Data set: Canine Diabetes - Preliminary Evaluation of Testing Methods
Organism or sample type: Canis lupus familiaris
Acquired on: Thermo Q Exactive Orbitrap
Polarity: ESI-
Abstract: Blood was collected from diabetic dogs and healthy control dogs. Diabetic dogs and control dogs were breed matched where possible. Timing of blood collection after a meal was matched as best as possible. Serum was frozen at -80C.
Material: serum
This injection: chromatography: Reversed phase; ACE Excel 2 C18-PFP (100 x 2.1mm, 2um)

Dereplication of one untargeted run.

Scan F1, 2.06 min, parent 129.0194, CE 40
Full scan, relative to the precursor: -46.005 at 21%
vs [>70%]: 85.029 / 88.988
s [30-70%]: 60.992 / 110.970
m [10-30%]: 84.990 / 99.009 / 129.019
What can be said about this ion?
Ion formula C5H5O4-; adduct and structure open. Estimated probability 0.99.
Assigned peaks: 60.992 CHO3- loss of C4H4O; 85.029 C4H5O2- loss of CO2; 88.988 C2HO4- loss of C3H4; 99.009 C4H3O3- loss of CH2O; 129.019 C5H5O4- precursor

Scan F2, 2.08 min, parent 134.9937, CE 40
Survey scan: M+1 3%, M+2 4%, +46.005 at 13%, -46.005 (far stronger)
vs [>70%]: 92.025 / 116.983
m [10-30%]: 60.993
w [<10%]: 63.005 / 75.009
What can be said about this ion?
Ion formula C3H3O6-; adduct and structure open. Another ion of the same compound would help confirm this. Estimated probability 0.91.
Assigned peaks: 60.993 CHO3- loss of C2H2O3; 116.983 C3HO5- loss of H2O

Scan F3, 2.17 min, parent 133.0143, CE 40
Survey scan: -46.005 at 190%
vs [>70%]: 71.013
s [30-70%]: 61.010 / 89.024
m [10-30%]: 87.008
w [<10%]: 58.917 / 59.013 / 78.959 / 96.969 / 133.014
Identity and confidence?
Ion formula C4H5O5-; adduct and structure open. Estimated probability 1.00.
Assigned peaks: 59.013 C2H3O2- loss of C2H2O3; 71.013 C3H3O2- loss of CH2O3; 87.008 C3H3O3- loss of CH2O2; 89.024 C3H5O3- loss of CO2; 133.014 C4H5O5- precursor

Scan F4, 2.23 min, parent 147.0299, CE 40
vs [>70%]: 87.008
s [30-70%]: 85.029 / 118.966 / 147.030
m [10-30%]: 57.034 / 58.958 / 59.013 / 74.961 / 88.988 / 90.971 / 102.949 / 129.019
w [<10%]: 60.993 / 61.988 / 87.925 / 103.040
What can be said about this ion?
Ion formula C5H7O5-; adduct and structure open. Estimated probability 1.00.
Assigned peaks: 57.034 C3H5O- loss of C2H2O4; 59.013 C2H3O2- loss of C3H4O3; 60.993 CHO3- loss of C4H6O2; 85.029 C4H5O2- loss of CH2O3; 87.008 C3H3O3- loss of C2H4O2; 88.988 C2HO4- loss of C3H6O; 103.040 C4H7O3- loss of CO2; 129.019 C5H5O4- loss of H2O; 147.030 C5H7O5- precursor

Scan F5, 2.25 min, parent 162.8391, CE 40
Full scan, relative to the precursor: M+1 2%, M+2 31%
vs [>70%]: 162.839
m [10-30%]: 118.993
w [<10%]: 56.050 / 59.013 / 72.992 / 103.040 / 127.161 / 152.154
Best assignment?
Unassigned.
